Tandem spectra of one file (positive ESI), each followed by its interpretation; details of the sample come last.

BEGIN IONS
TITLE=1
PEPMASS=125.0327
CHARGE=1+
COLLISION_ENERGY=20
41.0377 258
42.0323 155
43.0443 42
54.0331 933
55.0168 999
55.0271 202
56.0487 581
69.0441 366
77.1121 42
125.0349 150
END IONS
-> The ion is C5H5N2O2+. Observed at 1.9 min.
Fragment ions: 125.0349 = C5H5N2O2+ precursor; 69.0441 = C3H5N2+ loss of C2O2; 55.0271 = C2H3N2+ loss of C3H2O2; 55.0168 = C3H3O+ loss of C2H2N2O; 54.0331 = C3H4N+ loss of C2HNO2; 42.0323 = C2H4N+ loss of C3HNO2; 41.0377 = C3H5+ loss of C2N2O2

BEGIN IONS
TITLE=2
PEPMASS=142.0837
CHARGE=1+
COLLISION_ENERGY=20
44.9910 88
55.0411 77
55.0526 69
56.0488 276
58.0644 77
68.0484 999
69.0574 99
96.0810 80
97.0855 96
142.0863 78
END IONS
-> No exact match. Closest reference: 1-(dimethylamino)cyclopropanecarboxylic acid, CN(C)C1(C(=O)O)CC1 ([M+H]+ 130.0863), shifted by +12.0000 (+C). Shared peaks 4, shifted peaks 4. Ion C7H12NO2+, neutral C7H11NO2. The formula is firmer than the structure. Observed at 1.9 min.
Fragment ions: 142.0863 = C7H12NO2+ precursor; 96.0810 = C6H10N+ loss of CH2O2; 68.0484 = C4H6N+ loss of C3H6O2; 58.0644 = C3H8N+ loss of C4H4O2; 56.0488 = C3H6N+ loss of C4H6O2; 55.0526 = C4H7+ loss of C3H5NO2

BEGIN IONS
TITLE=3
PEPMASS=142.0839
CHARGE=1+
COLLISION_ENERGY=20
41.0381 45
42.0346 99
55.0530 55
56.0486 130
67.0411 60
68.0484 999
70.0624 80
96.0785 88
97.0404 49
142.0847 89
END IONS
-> C7H12NO2+; most likely C7H11NO2 as [M+H]+. No structure assigned. Likely class: Carboxylic acids and derivatives. Observed at 1.9 min.
Fragment ions: 142.0847 = C7H12NO2+ precursor; 96.0785 = C6H10N+ loss of CH2O2; 68.0484 = C4H6N+ loss of C3H6O2; 56.0486 = C3H6N+ loss of C4H6O2; 55.0530 = C4H7+ loss of C3H5NO2; 42.0346 = C2H4N+; 41.0381 = C3H5+

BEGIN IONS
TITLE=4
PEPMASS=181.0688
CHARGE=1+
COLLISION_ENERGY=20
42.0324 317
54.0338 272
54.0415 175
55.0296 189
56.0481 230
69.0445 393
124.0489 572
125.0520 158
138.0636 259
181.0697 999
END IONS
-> C7H9N4O2+; most likely C7H8N4O2 as [M+H]+. No structure assigned. Observed at 1.9 min.
Fragment ions: 181.0697 = C7H9N4O2+ precursor; 138.0636 = C6H8N3O+ loss of HNCO; 124.0489 = C5H6N3O+ loss of C2H3NO; 69.0445 = C3H5N2+; 56.0481 = C3H6N+; 55.0296 = C2H3N2+; 54.0338 = C3H4N+; 42.0324 = C2H4N+
Ranked candidates for C7H8N4O2 [M+H]+: 0.16 1,8-dimethyl-3,7-dihydropurine-2,6-dione, Cc1nc2[nH]c(=O)n(C)c(=O)c2[nH]1; 0.13 3,6-dimethyl-7,9-dihydropurine-2,8-dione, Cc1nc(=O)n(C)c2[nH]c(=O)[nH]c12; 0.12 Paraxanthine, Cn1c(O)nc2ncn(C)c2c1=O; 0.06 1,7-dimethyl-9H-purine-6,8-dione, Cn1cnc2[nH]c(=O)n(C)c2c1=O; 0.53 not listed

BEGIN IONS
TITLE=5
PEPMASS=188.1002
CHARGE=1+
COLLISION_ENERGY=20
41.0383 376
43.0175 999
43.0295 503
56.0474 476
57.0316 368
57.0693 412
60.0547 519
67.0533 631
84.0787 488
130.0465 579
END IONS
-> C7H14N3O3+; most likely C7H13N3O3 as [M+H]+. No structure assigned. Observed at 1.9 min.
Fragment ions: 84.0787 = C5H10N+; 67.0533 = C5H7+; 57.0693 = C4H9+; 56.0474 = C3H6N+; 43.0175 = C2H3O+; 41.0383 = C3H5+
Ranked candidates for C7H13N3O3 [M+H]+: 0.22 6-(diaminomethylideneamino)-2-oxohexanoic acid, NC(N)=NCCCCC(=O)C(=O)O; 0.14 5-guanidino-3-methyl-2-oxopentanoic acid, CC(CCNC(=N)N)C(=O)C(=O)O; 0.64 not listed

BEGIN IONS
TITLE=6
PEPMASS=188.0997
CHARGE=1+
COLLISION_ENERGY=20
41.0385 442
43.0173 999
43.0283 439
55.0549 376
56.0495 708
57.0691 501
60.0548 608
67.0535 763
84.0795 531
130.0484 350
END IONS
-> C7H14N3O3+; most likely C7H13N3O3 as [M+H]+. No structure assigned. Observed at 1.9 min.
Fragment ions: 130.0484 = C5H8NO3+ loss of C2H6N2; 84.0795 = C5H10N+; 67.0535 = C5H7+; 57.0691 = C4H9+; 56.0495 = C3H6N+; 55.0549 = C4H7+; 43.0173 = C2H3O+; 41.0385 = C3H5+
Ranked candidates for C7H13N3O3 [M+H]+: 0.22 6-(diaminomethylideneamino)-2-oxohexanoic acid, NC(N)=NCCCCC(=O)C(=O)O; 0.14 5-guanidino-3-methyl-2-oxopentanoic acid, CC(CCNC(=N)N)C(=O)C(=O)O; 0.64 not listed

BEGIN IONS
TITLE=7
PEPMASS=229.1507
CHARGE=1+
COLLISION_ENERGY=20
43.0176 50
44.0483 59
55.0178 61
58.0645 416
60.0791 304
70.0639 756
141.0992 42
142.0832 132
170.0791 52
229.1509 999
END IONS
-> The ion is C11H21N2O3+. Observed at 2.0 min.
Fragment ions: 229.1509 = C11H21N2O3+ precursor; 170.0791 = C8H12NO3+ loss of C3H9N; 70.0639 = C4H8N+; 60.0791 = C3H10N+; 58.0645 = C3H8N+; 55.0178 = C3H3O+; 44.0483 = C2H6N+; 43.0176 = C2H3O+
Ranked candidates for C11H20N2O3 [M]+: 0.10 Tmap, CC(C(=O)N1CCCC1C(=O)[O-])[N+](C)(C)C; 0.90 not listed

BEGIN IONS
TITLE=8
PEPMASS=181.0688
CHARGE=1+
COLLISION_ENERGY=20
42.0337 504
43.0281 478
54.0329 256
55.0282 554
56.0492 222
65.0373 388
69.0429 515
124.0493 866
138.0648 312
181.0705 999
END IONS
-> C7H9N4O2+; most likely C7H8N4O2 as [M+H]+. No structure assigned. Observed at 2.0 min.
Fragment ions: 181.0705 = C7H9N4O2+ precursor; 138.0648 = C6H8N3O+ loss of HNCO; 124.0493 = C5H6N3O+ loss of C2H3NO; 69.0429 = C3H5N2+; 65.0373 = C5H5+; 56.0492 = C3H6N+; 55.0282 = C2H3N2+; 54.0329 = C3H4N+; 42.0337 = C2H4N+
Ranked candidates for C7H8N4O2 [M+H]+: 0.16 1,8-dimethyl-3,7-dihydropurine-2,6-dione, Cc1nc2[nH]c(=O)n(C)c(=O)c2[nH]1; 0.13 3,6-dimethyl-7,9-dihydropurine-2,8-dione, Cc1nc(=O)n(C)c2[nH]c(=O)[nH]c12; 0.12 Paraxanthine, Cn1c(O)nc2ncn(C)c2c1=O; 0.06 1,7-dimethyl-9H-purine-6,8-dione, Cn1cnc2[nH]c(=O)n(C)c2c1=O; 0.53 not listed

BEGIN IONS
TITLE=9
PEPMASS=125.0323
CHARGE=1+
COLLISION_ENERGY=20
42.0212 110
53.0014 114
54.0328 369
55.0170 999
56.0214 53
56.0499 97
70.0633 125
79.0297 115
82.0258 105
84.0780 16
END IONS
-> The ion is C5H5N2O2+. Observed at 2.0 min.
Fragment ions: 79.0297 = C4H3N2+ loss of CH2O2; 55.0170 = C3H3O+ loss of C2H2N2O; 54.0328 = C3H4N+ loss of C2HNO2; 53.0014 = C3HO+ loss of C2H4N2O

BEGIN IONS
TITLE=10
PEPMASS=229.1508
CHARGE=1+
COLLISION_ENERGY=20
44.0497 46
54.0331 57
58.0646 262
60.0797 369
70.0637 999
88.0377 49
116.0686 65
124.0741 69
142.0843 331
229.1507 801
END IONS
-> The ion is C11H21N2O3+. Observed at 2.0 min.
Fragment ions: 142.0843 = C7H12NO2+ loss of C4H9NO; 124.0741 = C7H10NO+; 116.0686 = C5H10NO2+; 88.0377 = C3H6NO2+; 70.0637 = C4H8N+; 60.0797 = C3H10N+; 58.0646 = C3H8N+; 54.0331 = C3H4N+; 44.0497 = C2H6N+
Ranked candidates for C11H20N2O3 [M]+: 0.10 Tmap, CC(C(=O)N1CCCC1C(=O)[O-])[N+](C)(C)C; 0.90 not listed

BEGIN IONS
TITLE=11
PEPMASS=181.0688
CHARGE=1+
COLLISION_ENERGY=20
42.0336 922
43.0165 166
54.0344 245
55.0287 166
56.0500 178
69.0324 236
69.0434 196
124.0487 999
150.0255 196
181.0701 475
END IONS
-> C7H9N4O2+; most likely C7H8N4O2 as [M+H]+. No structure assigned. Observed at 2.0 min.
Fragment ions: 181.0701 = C7H9N4O2+ precursor; 124.0487 = C5H6N3O+ loss of C2H3NO; 69.0434 = C3H5N2+; 69.0324 = C4H5O+; 56.0500 = C3H6N+; 55.0287 = C2H3N2+; 54.0344 = C3H4N+; 43.0165 = C2H3O+; 42.0336 = C2H4N+
Ranked candidates for C7H8N4O2 [M+H]+: 0.16 1,8-dimethyl-3,7-dihydropurine-2,6-dione, Cc1nc2[nH]c(=O)n(C)c(=O)c2[nH]1; 0.13 3,6-dimethyl-7,9-dihydropurine-2,8-dione, Cc1nc(=O)n(C)c2[nH]c(=O)[nH]c12; 0.12 Paraxanthine, Cn1c(O)nc2ncn(C)c2c1=O; 0.06 1,7-dimethyl-9H-purine-6,8-dione, Cn1cnc2[nH]c(=O)n(C)c2c1=O; 0.53 not listed

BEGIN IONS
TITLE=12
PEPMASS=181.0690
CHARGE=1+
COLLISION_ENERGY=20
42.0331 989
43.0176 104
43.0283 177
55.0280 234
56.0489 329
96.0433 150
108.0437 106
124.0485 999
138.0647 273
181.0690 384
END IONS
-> C7H9N4O2+; most likely C7H8N4O2 as [M+H]+. No structure assigned. Observed at 2.0 min.
Fragment ions: 181.0690 = C7H9N4O2+ precursor; 138.0647 = C6H8N3O+ loss of HNCO; 124.0485 = C5H6N3O+ loss of C2H3NO; 108.0437 = C6H6NO+ loss of CH3N3O; 96.0433 = C5H6NO+ loss of C2H3N3O; 56.0489 = C3H6N+; 55.0280 = C2H3N2+; 43.0176 = C2H3O+; 42.0331 = C2H4N+
Ranked candidates for C7H8N4O2 [M+H]+: 0.16 1,8-dimethyl-3,7-dihydropurine-2,6-dione, Cc1nc2[nH]c(=O)n(C)c(=O)c2[nH]1; 0.13 3,6-dimethyl-7,9-dihydropurine-2,8-dione, Cc1nc(=O)n(C)c2[nH]c(=O)[nH]c12; 0.12 Paraxanthine, Cn1c(O)nc2ncn(C)c2c1=O; 0.06 1,7-dimethyl-9H-purine-6,8-dione, Cn1cnc2[nH]c(=O)n(C)c2c1=O; 0.53 not listed

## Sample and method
Organism or sample type: Homo sapiens
Mass spectrometer: Bruker TIMS tof MS
Study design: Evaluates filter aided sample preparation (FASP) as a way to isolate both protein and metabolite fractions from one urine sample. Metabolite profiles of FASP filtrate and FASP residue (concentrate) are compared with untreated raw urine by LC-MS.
Extract: untreated raw urine
Material: urine
Sample: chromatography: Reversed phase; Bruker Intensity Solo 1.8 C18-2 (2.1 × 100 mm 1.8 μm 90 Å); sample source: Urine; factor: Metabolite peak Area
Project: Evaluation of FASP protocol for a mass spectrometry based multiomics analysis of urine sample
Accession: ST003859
